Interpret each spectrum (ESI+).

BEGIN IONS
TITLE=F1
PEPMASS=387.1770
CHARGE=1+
163.0362 7 C7H8NaO3+
229.1555 3 C14H22NaO+
233.0771 2 C11H14NaO4+
247.1663 51 C14H24NaO2+
248.1697 4
249.0728 6 C11H14NaO5+
250.0805 25 C11H15NaO5+•
251.0873 8
345.1299 20 C17H22NaO6+
346.1333 7
369.2038 5
387.1759 100 precursor
END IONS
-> Likely formula C20H28O6 ([M+Na]+, ion C20H28NaO6+). Observed at 248 s.

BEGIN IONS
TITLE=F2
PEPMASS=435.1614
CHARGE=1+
85.0282 2 C4H5O2+
93.0697 3 C7H9+
123.0551 2
133.0645 3 C9H9O+
133.1008 2 C10H13+
153.0540 2 C8H9O3+
173.0956 4 C12H13O+
187.1115 2 C13H15O+
201.0366 2 C6H10NaO6+
203.0522 39 C6H12NaO6+
205.0854 4 C12H13O3+
215.1065 2 C14H15O2+
233.1167 21 C14H17O3+
234.1202 2
255.0987 14 C14H16NaO3+
257.1146 4 C14H18NaO3+
273.1100 3 C14H18NaO4+
303.1219 3 C17H19O5+
378.0496 3
379.0525 3
435.1613 100 precursor
END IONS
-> Likely formula C20H28O9 ([M+Na]+, ion C20H28NaO9+). Observed at 258 s.

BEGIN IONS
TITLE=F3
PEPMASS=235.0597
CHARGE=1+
69.0698 11
91.0540 5 C7H7+
121.0645 5 C8H9O+
189.0542 47 C11H9O3+
191.0698 5
217.0491 100 C12H9O4+
217.0849 10
218.0524 6
235.0593 12 precursor
END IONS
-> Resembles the [M+H-H2O]+ spectrum of Tropic acid (O=C(O)C(CO)c1ccccc1, m/z 149.0597); the precursor differs by +C3H2O3. That gives C12H11O5+. The formula is firmer than the structure. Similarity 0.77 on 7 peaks. Observed at 179 s.

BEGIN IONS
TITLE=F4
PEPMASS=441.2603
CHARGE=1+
161.0568 2 C8H10NaO2+
191.0674 29 C9H12NaO3+
192.0750 10
299.1610 1 C17H24NaO3+
303.1557 1 C16H24NaO4+
305.1705 1
327.1560 8 C18H24NaO4+
328.1627 4
423.2496 1 C25H36NaO4+
441.2596 100 precursor
END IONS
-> Likely formula C25H38O5 ([M+Na]+, ion C25H38NaO5+). Observed at 263 s.

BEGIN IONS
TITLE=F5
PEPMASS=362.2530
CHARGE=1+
67.0542 23 C5H7+
69.0699 11 C5H9+
76.0392 100 C2H6NO2+
81.0697 42 C6H9+
83.0853 12 C6H11+
88.0755 74 C4H10NO+
93.0697 11 C7H9+
95.0854 57 C7H11+
107.0853 15 C8H11+
109.1010 49 C8H13+
121.1010 20 C9H13+
123.1165 20 C9H15+
125.0960 9 C8H13O+
133.1010 13 C10H13+
135.1165 18 C10H15+
145.1008 10 C11H13+
149.1322 12 C11H17+
159.1166 9 C12H15+
163.0723 35
177.0882 17
207.0986 19
215.1792 24 C16H23+
220.1174 70 C9H18NO5+
233.1895 31 C16H25O+
251.2001 78 C16H27O2+
280.2263 20 C17H30NO2+
308.2213 35 C18H30NO3+
326.2318 60 C18H32NO4+
END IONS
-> Likely formula C18H35NO6 ([M+H]+, ion C18H36NO6+). Likely class: Carboxylic acids and derivatives. Observed at 221 s.
Candidates for C18H35NO6 [M+H]+, with the chance of each: O=C(O)CNC(=O)CCCCCCCC(O)C(O)CCCCCCO (in silico), p=0.16; something else, p=0.84

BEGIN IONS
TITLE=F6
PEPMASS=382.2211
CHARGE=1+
59.0493 13 C3H7O+
81.0334 9 C5H5O+
81.0698 15 C6H9+
83.0490 7 C5H7O+
93.0696 9 C7H9+
95.0853 19 C7H11+
109.0646 100 C7H9O+
115.0752 14 C6H11O2+
123.0438 8 C7H7O2+
123.0802 27 C8H11O+
137.0958 6 C9H13O+
167.0335 8 C8H7O4+
169.0493 6 C8H9O4+
192.1016 7 C11H14NO2+
193.0494 7 C10H9O4+
193.0857 35 C11H13O3+
195.0280 6 C9H7O5+
204.1015 7 C12H14NO2+
218.0807 14
221.1160 7 C13H17O3+
236.0914 9 C12H14NO4+
273.1112 6
329.1739 38 C20H25O4+
334.1640 12 C18H24NO5+
347.1842 29 C20H27O5+
352.1782 9
353.1528 6
364.1744 7
END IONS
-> Likely formula C20H28O6 ([M+NH4]+, ion C20H32NO6+). Observed at 248 s.

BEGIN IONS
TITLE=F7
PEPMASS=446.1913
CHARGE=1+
55.0544 10 C4H7+
81.0697 9 C6H9+
95.0602 4 C5H7N2+
95.0854 4 C7H11+
97.1011 4 C7H13+
99.0802 4 C6H11O+
110.0711 82 C5H8N3+
112.0866 7 C5H10N3+
156.0764 59 C6H10N3O2+
167.0336 68 C8H7O4+
195.0284 52 C9H7O5+
400.1864 18 C21H26N3O5+
446.1909 100 precursor
END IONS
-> Likely formula C22H27N3O7 ([M+H]+, ion C22H28N3O7+). Likely class: Carboxylic acids and derivatives. Observed at 158 s.

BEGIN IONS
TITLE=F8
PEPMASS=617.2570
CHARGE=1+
81.0698 29 C6H9+
95.0854 5 C7H11+
99.0803 100 C6H11O+
123.0435 15 C7H7O2+
123.0805 7 C8H11O+
141.0908 12 C8H13O2+
159.1011 15 C8H15O3+
167.0339 15 C8H7O4+
169.0493 30 C8H9O4+
193.0496 13 C10H9O4+
195.0282 25 C9H7O5+
291.1225 12 C16H19O5+
309.1317 24 C16H21O6+
END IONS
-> Composition C32H41O12+; not identified further. Observed at 208 s.
Candidates for C16H20O6 [2M+H]+, with the chance of each: 11-Hydroxycurvularin, CC1CCCC(O)CC(=O)c2c(O)cc(O)cc2CC(=O)O1, p=0.30; CC1CCCC(O)CC(=O)Cc2cc(O)cc(O)c2C(=O)O1, p=0.05; something else, p=0.65

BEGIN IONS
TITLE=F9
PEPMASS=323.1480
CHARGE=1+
55.0544 13 C4H7+
67.0542 5 C5H7+
71.0491 21 C4H7O+
79.0541 7 C6H7+
81.0697 100 C6H9+
95.0853 87 C7H11+
97.1010 12 C7H13+
99.0803 28 C6H11O+
113.0958 25 C7H13O+
123.0438 47 C7H7O2+
123.0802 88 C8H11O+
141.0908 9 C8H13O2+
151.0387 6 C8H7O3+
155.1063 38 C9H15O2+
167.0335 78 C8H7O4+
169.0491 36 C8H9O4+
173.1169 7 C9H17O3+
189.0544 6 C11H9O3+
193.0493 17 C10H9O4+
195.0285 70 C9H7O5+
245.1168 4 C15H17O3+
273.1115 11 C16H17O4+
291.1218 13 C16H19O5+
END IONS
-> Composition C17H23O6+; not identified further. Observed at 251 s.

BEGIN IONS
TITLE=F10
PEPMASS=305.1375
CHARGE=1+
55.0544 9 C4H7+
59.0493 5 C3H7O+
69.0334 5 C4H5O+
81.0697 47 C6H9+
95.0853 6 C7H11+
113.0595 100 C6H9O2+
113.0958 27 C7H13O+
114.0628 10
163.0748 5 C10H11O2+
189.0543 20 C11H9O3+
191.0699 11 C11H11O3+
193.0492 4 C10H9O4+
203.0696 4 C12H11O3+
203.1062 6 C13H15O2+
205.0493 5 C11H9O4+
217.0491 11 C12H9O4+
227.1061 6 C15H15O2+
231.1010 7 C14H15O3+
245.1167 10 C15H17O3+
255.1007 4 C16H15O3+
272.0801 6
273.1116 29 C16H17O4+
287.1638 6
305.1374 10 precursor
END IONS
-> Composition C17H21O5+; not identified further. Observed at 251 s.
Candidates for C17H22O6 [M+H-H2O]+, with the chance of each: COC1CCCC(C)OC(=O)Cc2cc(O)cc(O)c2C(=O)C1, p=0.13; 7-methoxyresorcylide, COC1CCCC(C)OC(=O)c2c(O)cc(O)cc2CC(=O)C1, p=0.07; something else, p=0.80

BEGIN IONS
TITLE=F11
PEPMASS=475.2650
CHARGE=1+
67.0542 7 C5H7+
81.0697 7 C6H9+
95.0853 30 C7H11+
123.0801 20 C8H11O+
178.0959 7
191.0674 37 C9H12NaO3+
192.0750 18
193.0492 5 C10H9O4+
273.1121 5
285.0790 5
291.1219 4 C16H19O5+
301.1401 7 C16H22NaO4+
302.1472 6
303.0894 6
310.0951 4
315.1557 3 C17H24NaO4+
319.0999 3
319.1508 5 C16H24NaO5+
320.1568 4
321.0999 14
329.0683 5
347.0791 16
347.1806 3
365.0895 4
439.2428 3
457.2547 69 C25H38NaO6+
458.2583 11
475.2662 100 precursor
END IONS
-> Likely formula C25H40O7 ([M+Na]+, ion C25H40NaO7+). Observed at 263 s.

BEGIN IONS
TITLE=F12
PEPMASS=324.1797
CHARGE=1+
55.0544 14 C4H7+
59.0493 100 C3H7O+
62.0602 4 C2H8NO+
81.0697 18 C6H9+
83.0489 6 C5H7O+
86.0963 13 C5H12N+
91.0541 8 C7H7+
95.0853 20 C7H11+
99.0803 5 C6H11O+
115.0751 95 C6H11O2+
122.0963 6 C8H12N+
123.0437 7 C7H7O2+
123.0802 16 C8H11O+
155.1063 5 C9H15O2+
161.0804 14 C7H13O4+
164.1066 25 C10H14NO+
167.0336 14 C8H7O4+
180.1014 14 C10H14NO2+
195.0285 9 C9H7O5+
208.0964 88 C11H14NO3+
209.0996 5
222.1119 7 C12H16NO3+
233.1644 5
292.1531 6 C16H22NO4+
296.1271 7
306.1691 61 C17H24NO4+
307.1713 5
324.1821 7 precursor
END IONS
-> Likely formula C17H25NO5 ([M+H]+, ion C17H26NO5+). Observed at 258 s.

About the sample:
Organism: Alternaria
MS platform: Q Exactive
Extract: ethyl acetate
Material: fungal culture extract
Time: 3 weeks
Method: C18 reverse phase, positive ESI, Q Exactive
Data set: Chemical and Genetic Fungal Diversity
MassIVE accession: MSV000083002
